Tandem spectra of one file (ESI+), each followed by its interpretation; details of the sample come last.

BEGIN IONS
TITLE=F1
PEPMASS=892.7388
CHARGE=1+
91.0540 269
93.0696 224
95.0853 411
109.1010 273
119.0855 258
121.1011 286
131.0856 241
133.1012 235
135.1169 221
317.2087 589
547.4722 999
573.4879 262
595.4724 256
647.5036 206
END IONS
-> Level 3: TG 54:8 | C57H94O6 | [M+NH4]+. Elutes at 26.3 min.
Peaks:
647.5036 C43H67O4+
595.4724 C39H63O4+
573.4879 C37H65O4+
547.4722 C35H63O4+
135.1169 C10H15+
133.1012 C10H13+
131.0856 C10H11+
121.1011 C9H13+
119.0855 C9H11+
109.1010 C8H13+
95.0853 C7H11+
93.0696 C7H9+
91.0540 C7H7+

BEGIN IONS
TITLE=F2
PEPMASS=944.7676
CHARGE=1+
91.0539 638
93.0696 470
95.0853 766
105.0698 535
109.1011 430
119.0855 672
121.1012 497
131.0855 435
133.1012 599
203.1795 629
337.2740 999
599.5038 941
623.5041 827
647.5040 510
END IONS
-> [M+NH4]+ of TG 58:10, C61H98O6 (rule-based lipid annotation). Elutes at 26.4 min.
Peaks:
647.5040 C43H67O4+
623.5041 C41H67O4+
599.5038 C39H67O4+
337.2740 C21H37O3+
203.1795 C15H23+
133.1012 C10H13+
131.0855 C10H11+
121.1012 C9H13+
119.0855 C9H11+
109.1011 C8H13+
105.0698 C8H9+
95.0853 C7H11+
93.0696 C7H9+
91.0539 C7H7+

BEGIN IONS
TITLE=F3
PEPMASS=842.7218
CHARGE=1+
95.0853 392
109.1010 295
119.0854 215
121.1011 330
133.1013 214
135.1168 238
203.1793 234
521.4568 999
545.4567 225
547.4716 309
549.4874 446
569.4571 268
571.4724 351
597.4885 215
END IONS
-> Lipid: TG 50:5 (C53H92O6, [M+NH4]+). Elutes at 26.4 min.
Peaks:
597.4885 C39H65O4+
571.4724 C37H63O4+
569.4571 C37H61O4+
549.4874 C35H65O4+
547.4716 C35H63O4+
545.4567 C35H61O4+
521.4568 C33H61O4+
203.1793 C15H23+
135.1168 C10H15+
133.1013 C10H13+
121.1011 C9H13+
119.0854 C9H11+
109.1010 C8H13+
95.0853 C7H11+

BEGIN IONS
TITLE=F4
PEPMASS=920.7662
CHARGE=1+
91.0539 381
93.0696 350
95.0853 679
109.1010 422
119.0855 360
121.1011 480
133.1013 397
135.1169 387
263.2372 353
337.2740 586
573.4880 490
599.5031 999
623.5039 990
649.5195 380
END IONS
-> [M+NH4]+ of TG 56:8, C59H98O6 (rule-based lipid annotation). Sum composition; the individual chains are not resolved. Elutes at 26.5 min.
Peaks:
649.5195 C43H69O4+
623.5039 C41H67O4+
599.5031 C39H67O4+
573.4880 C37H65O4+
337.2740 C21H37O3+
263.2372 C18H31O+
135.1169 C10H15+
133.1013 C10H13+
121.1011 C9H13+
119.0855 C9H11+
109.1010 C8H13+
95.0853 C7H11+
93.0696 C7H9+
91.0539 C7H7+

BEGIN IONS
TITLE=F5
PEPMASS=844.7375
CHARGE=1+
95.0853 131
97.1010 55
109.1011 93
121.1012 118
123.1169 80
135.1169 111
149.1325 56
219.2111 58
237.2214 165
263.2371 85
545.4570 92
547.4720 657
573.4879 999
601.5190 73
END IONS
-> [M+NH4]+ of TG 50:4, C53H94O6 (rule-based lipid annotation). Elutes at 26.5 min.
Peaks:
601.5190 C39H69O4+
573.4879 C37H65O4+
547.4720 C35H63O4+
545.4570 C35H61O4+
263.2371 C18H31O+
237.2214 C16H29O+
219.2111 C16H27+
149.1325 C11H17+
135.1169 C10H15+
123.1169 C9H15+
121.1012 C9H13+
109.1011 C8H13+
97.1010 C7H13+
95.0853 C7H11+

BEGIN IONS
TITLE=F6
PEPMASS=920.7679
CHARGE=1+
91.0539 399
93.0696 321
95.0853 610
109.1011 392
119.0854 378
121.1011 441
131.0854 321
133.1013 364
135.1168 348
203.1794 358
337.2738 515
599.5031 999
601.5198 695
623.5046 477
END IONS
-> Lipid: TG 56:8 (C59H98O6, [M+NH4]+). Only the total of carbons and double bonds is known. Elutes at 26.7 min.
Peaks:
623.5046 C41H67O4+
601.5198 C39H69O4+
599.5031 C39H67O4+
337.2738 C21H37O3+
203.1794 C15H23+
135.1168 C10H15+
133.1013 C10H13+
131.0854 C10H11+
121.1011 C9H13+
119.0854 C9H11+
109.1011 C8H13+
95.0853 C7H11+
93.0696 C7H9+
91.0539 C7H7+

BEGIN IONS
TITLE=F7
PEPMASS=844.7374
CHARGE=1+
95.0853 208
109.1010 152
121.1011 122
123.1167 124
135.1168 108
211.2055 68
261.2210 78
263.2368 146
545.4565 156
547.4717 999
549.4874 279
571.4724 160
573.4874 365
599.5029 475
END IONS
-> Level 3: TG 50:4 | C53H94O6 | [M+NH4]+. Only the total of carbons and double bonds is known. Elutes at 26.7 min.
Peaks:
599.5029 C39H67O4+
573.4874 C37H65O4+
571.4724 C37H63O4+
549.4874 C35H65O4+
547.4717 C35H63O4+
545.4565 C35H61O4+
263.2368 C18H31O+
261.2210 C18H29O+
211.2055 C14H27O+
135.1168 C10H15+
123.1167 C9H15+
121.1011 C9H13+
109.1010 C8H13+
95.0853 C7H11+

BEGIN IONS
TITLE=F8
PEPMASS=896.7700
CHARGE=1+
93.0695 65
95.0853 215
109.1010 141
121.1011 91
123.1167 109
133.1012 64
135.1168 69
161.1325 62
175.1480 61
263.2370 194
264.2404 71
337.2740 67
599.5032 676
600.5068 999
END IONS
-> Level 3: TG 54:6 | C57H98O6 | [M+NH4]+. Elutes at 26.7 min.
Peaks:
599.5032 C39H67O4+
337.2740 C21H37O3+
263.2370 C18H31O+
175.1480 C13H19+
161.1325 C12H17+
135.1168 C10H15+
133.1012 C10H13+
123.1167 C9H15+
121.1011 C9H13+
109.1010 C8H13+
95.0853 C7H11+
93.0695 C7H9+

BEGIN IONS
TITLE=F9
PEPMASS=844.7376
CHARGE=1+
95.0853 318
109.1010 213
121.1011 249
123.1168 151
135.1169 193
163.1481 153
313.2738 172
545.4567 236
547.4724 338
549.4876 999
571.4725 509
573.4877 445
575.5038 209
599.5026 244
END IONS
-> Level 3: TG 50:4 | C53H94O6 | [M+NH4]+. Elutes at 26.8 min.
Peaks:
599.5026 C39H67O4+
575.5038 C37H67O4+
573.4877 C37H65O4+
571.4725 C37H63O4+
549.4876 C35H65O4+
547.4724 C35H63O4+
545.4567 C35H61O4+
313.2738 C19H37O3+
163.1481 C12H19+
135.1169 C10H15+
123.1168 C9H15+
121.1011 C9H13+
109.1010 C8H13+
95.0853 C7H11+

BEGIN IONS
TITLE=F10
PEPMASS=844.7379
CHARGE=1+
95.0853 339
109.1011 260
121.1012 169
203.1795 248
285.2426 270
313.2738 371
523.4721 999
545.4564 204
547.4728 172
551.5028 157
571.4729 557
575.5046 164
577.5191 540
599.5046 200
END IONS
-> triacylglycerol; TG 50:4; C53H94O6; [M+NH4]+. Elutes at 27.0 min.
Peaks:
599.5046 C39H67O4+
577.5191 C37H69O4+
575.5046 C37H67O4+
571.4729 C37H63O4+
551.5028 C35H67O4+
547.4728 C35H63O4+
545.4564 C35H61O4+
523.4721 C33H63O4+
313.2738 C19H37O3+
285.2426 C17H33O3+
203.1795 C15H23+
121.1012 C9H13+
109.1011 C8H13+
95.0853 C7H11+

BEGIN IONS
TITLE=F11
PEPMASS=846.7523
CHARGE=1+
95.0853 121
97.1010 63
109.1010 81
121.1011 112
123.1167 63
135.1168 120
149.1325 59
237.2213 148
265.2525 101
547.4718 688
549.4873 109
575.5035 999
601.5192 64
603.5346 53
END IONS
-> Level 3: TG 50:3 | C53H96O6 | [M+NH4]+. Elutes at 27.0 min.
Peaks:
603.5346 C39H71O4+
601.5192 C39H69O4+
575.5035 C37H67O4+
549.4873 C35H65O4+
547.4718 C35H63O4+
265.2525 C18H33O+
237.2213 C16H29O+
149.1325 C11H17+
135.1168 C10H15+
123.1167 C9H15+
121.1011 C9H13+
109.1010 C8H13+
97.1010 C7H13+
95.0853 C7H11+

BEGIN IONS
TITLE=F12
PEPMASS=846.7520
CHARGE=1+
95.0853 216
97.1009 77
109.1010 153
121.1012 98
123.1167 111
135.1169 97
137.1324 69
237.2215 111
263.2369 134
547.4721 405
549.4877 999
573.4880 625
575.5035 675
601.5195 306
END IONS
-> Level 3: TG 50:3 | C53H96O6 | [M+NH4]+. Only the total of carbons and double bonds is known. Elutes at 27.2 min.
Peaks:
601.5195 C39H69O4+
575.5035 C37H67O4+
573.4880 C37H65O4+
549.4877 C35H65O4+
547.4721 C35H63O4+
263.2369 C18H31O+
237.2215 C16H29O+
137.1324 C10H17+
135.1169 C10H15+
123.1167 C9H15+
121.1012 C9H13+
109.1010 C8H13+
97.1009 C7H13+
95.0853 C7H11+

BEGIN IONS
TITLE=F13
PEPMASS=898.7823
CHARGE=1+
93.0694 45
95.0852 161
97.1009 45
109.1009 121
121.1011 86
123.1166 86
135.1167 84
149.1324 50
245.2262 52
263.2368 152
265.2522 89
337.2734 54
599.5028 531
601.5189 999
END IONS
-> Level 3: TG 54:5 | C57H100O6 | [M+NH4]+. Sum composition; the individual chains are not resolved. Elutes at 27.2 min.
Peaks:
601.5189 C39H69O4+
599.5028 C39H67O4+
337.2734 C21H37O3+
265.2522 C18H33O+
263.2368 C18H31O+
245.2262 C18H29+
149.1324 C11H17+
135.1167 C10H15+
123.1166 C9H15+
121.1011 C9H13+
109.1009 C8H13+
97.1009 C7H13+
95.0852 C7H11+
93.0694 C7H9+

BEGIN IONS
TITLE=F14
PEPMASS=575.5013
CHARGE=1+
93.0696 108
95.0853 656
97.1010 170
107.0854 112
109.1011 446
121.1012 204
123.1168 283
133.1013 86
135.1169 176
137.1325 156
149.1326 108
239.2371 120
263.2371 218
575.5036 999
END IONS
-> The ion is C37H67O4+. Likely class: Glycerolipids. (p = 0.99). Elutes at 27.2 min.
Peaks:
575.5036 precursor
263.2371 C18H31O+
239.2371 C16H31O+
149.1326 C11H17+
137.1325 C10H17+
135.1169 C10H15+
133.1013 C10H13+
123.1168 C9H15+
121.1012 C9H13+
109.1011 C8H13+
107.0854 C8H11+
97.1010 C7H13+
95.0853 C7H11+
93.0696 C7H9+

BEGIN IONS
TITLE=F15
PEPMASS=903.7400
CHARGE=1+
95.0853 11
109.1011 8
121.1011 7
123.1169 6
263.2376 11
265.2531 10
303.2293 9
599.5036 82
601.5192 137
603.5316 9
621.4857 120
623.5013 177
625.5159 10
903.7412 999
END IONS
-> C57H100NaO6+; most likely C57H100O6 as [M+Na]+. No structure assigned. Likely class: Glycerolipids. (p = 0.99). Elutes at 27.2 min.
Peaks:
903.7412 precursor
625.5159 C39H70NaO4+
603.5316 C37H72NaO4+
601.5192 C39H69O4+
599.5036 C39H67O4+
303.2293 C18H32NaO2+
265.2531 C18H33O+
263.2376 C18H31O+
109.1011 C8H13+
95.0853 C7H11+

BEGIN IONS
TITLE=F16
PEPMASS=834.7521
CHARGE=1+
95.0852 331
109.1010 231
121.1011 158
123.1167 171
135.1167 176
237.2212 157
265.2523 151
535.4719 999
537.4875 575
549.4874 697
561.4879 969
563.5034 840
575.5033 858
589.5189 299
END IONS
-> Level 3: TG 49:2 | C52H96O6 | [M+NH4]+. Only the total of carbons and double bonds is known. Elutes at 27.3 min.
Peaks:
589.5189 C38H69O4+
575.5033 C37H67O4+
563.5034 C36H67O4+
561.4879 C36H65O4+
549.4874 C35H65O4+
537.4875 C34H65O4+
535.4719 C34H63O4+
265.2523 C18H33O+
237.2212 C16H29O+
135.1167 C10H15+
123.1167 C9H15+
121.1011 C9H13+
109.1010 C8H13+
95.0852 C7H11+

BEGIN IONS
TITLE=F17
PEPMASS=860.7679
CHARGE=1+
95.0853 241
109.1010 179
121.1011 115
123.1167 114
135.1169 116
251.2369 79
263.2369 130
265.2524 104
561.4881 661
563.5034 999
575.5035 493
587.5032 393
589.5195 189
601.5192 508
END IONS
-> triacylglycerol; TG 51:3; C54H98O6; [M+NH4]+. Only the total of carbons and double bonds is known. Elutes at 27.3 min.
Peaks:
601.5192 C39H69O4+
589.5195 C38H69O4+
587.5032 C38H67O4+
575.5035 C37H67O4+
563.5034 C36H67O4+
561.4881 C36H65O4+
265.2524 C18H33O+
263.2369 C18H31O+
251.2369 C17H31O+
135.1169 C10H15+
123.1167 C9H15+
121.1011 C9H13+
109.1010 C8H13+
95.0853 C7H11+

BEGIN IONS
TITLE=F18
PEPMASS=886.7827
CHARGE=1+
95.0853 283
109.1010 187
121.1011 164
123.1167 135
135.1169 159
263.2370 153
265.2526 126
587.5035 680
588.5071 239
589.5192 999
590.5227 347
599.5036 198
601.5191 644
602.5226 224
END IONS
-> Level 3: TG 53:4 | C56H100O6 | [M+NH4]+. Only the total of carbons and double bonds is known. Elutes at 27.3 min.
Peaks:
601.5191 C39H69O4+
599.5036 C39H67O4+
589.5192 C38H69O4+
587.5035 C38H67O4+
265.2526 C18H33O+
263.2370 C18H31O+
135.1169 C10H15+
123.1167 C9H15+
121.1011 C9H13+
109.1010 C8H13+
95.0853 C7H11+

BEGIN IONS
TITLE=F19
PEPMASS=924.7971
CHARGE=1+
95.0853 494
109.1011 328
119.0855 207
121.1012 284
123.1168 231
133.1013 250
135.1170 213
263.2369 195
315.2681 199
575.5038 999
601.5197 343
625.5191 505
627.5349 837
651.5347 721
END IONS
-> Level 3: TG 56:6 | C59H102O6 | [M+NH4]+. Only the total of carbons and double bonds is known. Elutes at 27.4 min.
Peaks:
651.5347 C43H71O4+
627.5349 C41H71O4+
625.5191 C41H69O4+
601.5197 C39H69O4+
575.5038 C37H67O4+
315.2681 C22H35O+
263.2369 C18H31O+
135.1170 C10H15+
133.1013 C10H13+
123.1168 C9H15+
121.1012 C9H13+
119.0855 C9H11+
109.1011 C8H13+
95.0853 C7H11+

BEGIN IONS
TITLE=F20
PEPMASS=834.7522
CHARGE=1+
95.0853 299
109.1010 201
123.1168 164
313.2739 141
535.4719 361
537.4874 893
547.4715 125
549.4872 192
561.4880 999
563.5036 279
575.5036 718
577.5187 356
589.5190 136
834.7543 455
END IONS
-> Lipid: TG 49:2 (C52H96O6, [M+NH4]+). Elutes at 27.5 min.
Peaks:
834.7543 precursor
589.5190 C38H69O4+
577.5187 C37H69O4+
575.5036 C37H67O4+
563.5036 C36H67O4+
561.4880 C36H65O4+
549.4872 C35H65O4+
547.4715 C35H63O4+
537.4874 C34H65O4+
535.4719 C34H63O4+
313.2739 C19H37O3+
123.1168 C9H15+
109.1010 C8H13+
95.0853 C7H11+

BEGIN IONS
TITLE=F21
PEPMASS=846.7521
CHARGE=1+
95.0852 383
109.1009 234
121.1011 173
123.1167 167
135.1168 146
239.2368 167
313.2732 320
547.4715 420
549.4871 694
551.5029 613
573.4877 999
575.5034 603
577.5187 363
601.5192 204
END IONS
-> Lipid: TG 50:3 (C53H96O6, [M+NH4]+). Elutes at 27.5 min.
Peaks:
601.5192 C39H69O4+
577.5187 C37H69O4+
575.5034 C37H67O4+
573.4877 C37H65O4+
551.5029 C35H67O4+
549.4871 C35H65O4+
547.4715 C35H63O4+
313.2732 C19H37O3+
239.2368 C16H31O+
135.1168 C10H15+
123.1167 C9H15+
121.1011 C9H13+
109.1009 C8H13+
95.0852 C7H11+

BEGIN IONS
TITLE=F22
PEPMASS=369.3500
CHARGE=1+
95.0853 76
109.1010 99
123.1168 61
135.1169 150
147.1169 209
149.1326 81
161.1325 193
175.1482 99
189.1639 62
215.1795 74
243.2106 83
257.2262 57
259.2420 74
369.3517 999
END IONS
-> The ion is C27H45+. Likely class: Steroids and steroid derivatives. (p = 1.00). Elutes at 27.5 min.
Peaks:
369.3517 precursor
259.2420 C19H31+ (C8H14 lost)
257.2262 C19H29+ (C8H16 lost)
243.2106 C18H27+ (C9H18 lost)
215.1795 C16H23+ (C11H22 lost)
189.1639 C14H21+ (C13H24 lost)
175.1482 C13H19+ (C14H26 lost)
161.1325 C12H17+
149.1326 C11H17+
147.1169 C11H15+
135.1169 C10H15+
123.1168 C9H15+
109.1010 C8H13+
95.0853 C7H11+

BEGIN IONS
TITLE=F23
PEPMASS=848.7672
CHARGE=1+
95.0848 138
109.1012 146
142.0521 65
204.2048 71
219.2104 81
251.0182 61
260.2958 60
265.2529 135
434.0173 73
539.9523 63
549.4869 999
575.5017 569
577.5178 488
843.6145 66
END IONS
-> Lipid: TG 50:2 (C53H98O6, [M+NH4]+). Elutes at 27.5 min.
Peaks:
577.5178 C37H69O4+
575.5017 C37H67O4+
549.4869 C35H65O4+
265.2529 C18H33O+
219.2104 C16H27+
109.1012 C8H13+
95.0848 C7H11+

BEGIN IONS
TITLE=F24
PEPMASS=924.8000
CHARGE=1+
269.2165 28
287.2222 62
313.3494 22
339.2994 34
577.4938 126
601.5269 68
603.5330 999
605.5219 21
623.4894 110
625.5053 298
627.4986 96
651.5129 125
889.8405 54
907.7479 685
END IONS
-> The ion is C59H106NO6+. (p = 0.96). Elutes at 27.5 min.
Peaks:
627.4986 C40H67O5+
625.5053 C40H67NO4+•
623.4894 C40H65NO4+•
603.5330 C39H71O4+
287.2222 C16H31O4+

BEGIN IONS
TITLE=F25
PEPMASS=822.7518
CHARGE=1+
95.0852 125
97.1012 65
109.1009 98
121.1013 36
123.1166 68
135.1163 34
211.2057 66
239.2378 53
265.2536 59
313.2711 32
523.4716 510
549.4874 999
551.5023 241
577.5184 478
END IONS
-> triacylglycerol; TG 48:1; C51H96O6; [M+NH4]+. Sum composition; the individual chains are not resolved. Elutes at 27.5 min.
Peaks:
577.5184 C37H69O4+
551.5023 C35H67O4+
549.4874 C35H65O4+
523.4716 C33H63O4+
239.2378 C16H31O+
211.2057 C14H27O+
123.1166 C9H15+
109.1009 C8H13+
97.1012 C7H13+
95.0852 C7H11+

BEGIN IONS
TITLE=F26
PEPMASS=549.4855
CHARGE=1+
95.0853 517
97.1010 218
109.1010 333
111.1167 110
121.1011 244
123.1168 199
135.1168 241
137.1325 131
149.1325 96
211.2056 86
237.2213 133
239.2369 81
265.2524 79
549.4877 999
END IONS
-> C35H65O4+; most likely C35H66O5 as [M+H-H2O]+. No structure assigned. Likely class: Glycerolipids. (p = 0.92). Elutes at 27.6 min.
Peaks:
549.4877 precursor
265.2524 C18H33O+
239.2369 C16H31O+
237.2213 C16H29O+
211.2056 C14H27O+
149.1325 C11H17+
137.1325 C10H17+
135.1168 C10H15+
123.1168 C9H15+
121.1011 C9H13+
111.1167 C8H15+
109.1010 C8H13+
97.1010 C7H13+
95.0853 C7H11+

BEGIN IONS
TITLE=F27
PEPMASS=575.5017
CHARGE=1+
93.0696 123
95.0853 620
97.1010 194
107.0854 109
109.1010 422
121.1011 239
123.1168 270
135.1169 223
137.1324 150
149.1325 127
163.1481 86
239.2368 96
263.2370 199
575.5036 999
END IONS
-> The ion is C37H67O4+. (p = 0.99). Elutes at 27.6 min.
Peaks:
575.5036 precursor
263.2370 C18H31O+
239.2368 C16H31O+
163.1481 C12H19+
149.1325 C11H17+
137.1324 C10H17+
135.1169 C10H15+
123.1168 C9H15+
121.1011 C9H13+
109.1010 C8H13+
107.0854 C8H11+
97.1010 C7H13+
95.0853 C7H11+
93.0696 C7H9+

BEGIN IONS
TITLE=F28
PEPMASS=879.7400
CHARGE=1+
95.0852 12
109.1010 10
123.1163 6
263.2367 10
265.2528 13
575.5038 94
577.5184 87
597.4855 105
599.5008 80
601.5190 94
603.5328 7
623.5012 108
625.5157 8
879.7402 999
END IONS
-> C55H100NaO6+; most likely C55H100O6 as [M+Na]+. No structure assigned. Likely class: Glycerolipids. (p = 0.99). Elutes at 27.6 min.
Peaks:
879.7402 precursor
625.5157 C39H70NaO4+
623.5012 C39H68NaO4+
601.5190 C39H69O4+
599.5008 C37H68NaO4+
577.5184 C37H69O4+
575.5038 C37H67O4+
265.2528 C18H33O+
263.2367 C18H31O+
123.1163 C9H15+
109.1010 C8H13+
95.0852 C7H11+

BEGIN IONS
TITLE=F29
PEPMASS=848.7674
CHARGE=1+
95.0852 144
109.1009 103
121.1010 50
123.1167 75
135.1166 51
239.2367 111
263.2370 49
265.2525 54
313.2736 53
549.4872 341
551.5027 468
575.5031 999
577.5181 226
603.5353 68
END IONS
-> [M+NH4]+ of TG 50:2, C53H98O6 (rule-based lipid annotation). Sum composition; the individual chains are not resolved. Elutes at 27.6 min.
Peaks:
603.5353 C39H71O4+
577.5181 C37H69O4+
575.5031 C37H67O4+
551.5027 C35H67O4+
549.4872 C35H65O4+
313.2736 C19H37O3+
265.2525 C18H33O+
263.2370 C18H31O+
239.2367 C16H31O+
135.1166 C10H15+
123.1167 C9H15+
121.1010 C9H13+
109.1009 C8H13+
95.0852 C7H11+

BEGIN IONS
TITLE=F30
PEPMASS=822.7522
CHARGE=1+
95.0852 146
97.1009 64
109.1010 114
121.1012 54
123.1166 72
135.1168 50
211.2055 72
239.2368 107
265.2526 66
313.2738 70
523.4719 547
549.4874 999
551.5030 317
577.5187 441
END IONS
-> triacylglycerol; TG 48:1; C51H96O6; [M+NH4]+. Elutes at 27.7 min.
Peaks:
577.5187 C37H69O4+
551.5030 C35H67O4+
549.4874 C35H65O4+
523.4719 C33H63O4+
313.2738 C19H37O3+
265.2526 C18H33O+
239.2368 C16H31O+
211.2055 C14H27O+
135.1168 C10H15+
123.1166 C9H15+
121.1012 C9H13+
109.1010 C8H13+
97.1009 C7H13+
95.0852 C7H11+

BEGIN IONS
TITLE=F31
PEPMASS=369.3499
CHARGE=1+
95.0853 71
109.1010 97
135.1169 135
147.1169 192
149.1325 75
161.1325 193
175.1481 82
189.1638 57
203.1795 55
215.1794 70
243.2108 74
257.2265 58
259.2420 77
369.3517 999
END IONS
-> The ion is C27H45+. Likely class: Steroids and steroid derivatives. (p = 1.00). Elutes at 27.7 min.
Peaks:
369.3517 precursor
259.2420 C19H31+ (C8H14 lost)
257.2265 C19H29+ (C8H16 lost)
243.2108 C18H27+ (C9H18 lost)
215.1794 C16H23+ (C11H22 lost)
203.1795 C15H23+ (C12H22 lost)
189.1638 C14H21+ (C13H24 lost)
175.1481 C13H19+ (C14H26 lost)
161.1325 C12H17+
149.1325 C11H17+
147.1169 C11H15+
135.1169 C10H15+
109.1010 C8H13+
95.0853 C7H11+

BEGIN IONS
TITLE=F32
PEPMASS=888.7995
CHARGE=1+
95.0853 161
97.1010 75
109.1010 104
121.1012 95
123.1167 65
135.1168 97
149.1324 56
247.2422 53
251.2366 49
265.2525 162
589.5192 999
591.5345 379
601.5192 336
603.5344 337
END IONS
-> triacylglycerol; TG 53:3; C56H102O6; [M+NH4]+. Sum composition; the individual chains are not resolved. Elutes at 27.8 min.
Peaks:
603.5344 C39H71O4+
601.5192 C39H69O4+
591.5345 C38H71O4+
589.5192 C38H69O4+
265.2525 C18H33O+
251.2366 C17H31O+
247.2422 C18H31+
149.1324 C11H17+
135.1168 C10H15+
123.1167 C9H15+
121.1012 C9H13+
109.1010 C8H13+
97.1010 C7H13+
95.0853 C7H11+

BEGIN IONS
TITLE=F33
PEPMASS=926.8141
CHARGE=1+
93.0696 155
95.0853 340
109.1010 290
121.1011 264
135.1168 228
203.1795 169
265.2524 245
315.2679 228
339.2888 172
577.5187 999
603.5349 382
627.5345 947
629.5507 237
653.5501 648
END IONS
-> Lipid: TG 56:5 (C59H104O6, [M+NH4]+). Elutes at 27.8 min.
Peaks:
653.5501 C43H73O4+
629.5507 C41H73O4+
627.5345 C41H71O4+
603.5349 C39H71O4+
577.5187 C37H69O4+
339.2888 C21H39O3+
315.2679 C22H35O+
265.2524 C18H33O+
203.1795 C15H23+
135.1168 C10H15+
121.1011 C9H13+
109.1010 C8H13+
95.0853 C7H11+
93.0696 C7H9+

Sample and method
Mass spectrometer: LTQ Velos ETD
Run type: pooled QC
Method: LC-MS/MS lipidomics positive mode
Dataset: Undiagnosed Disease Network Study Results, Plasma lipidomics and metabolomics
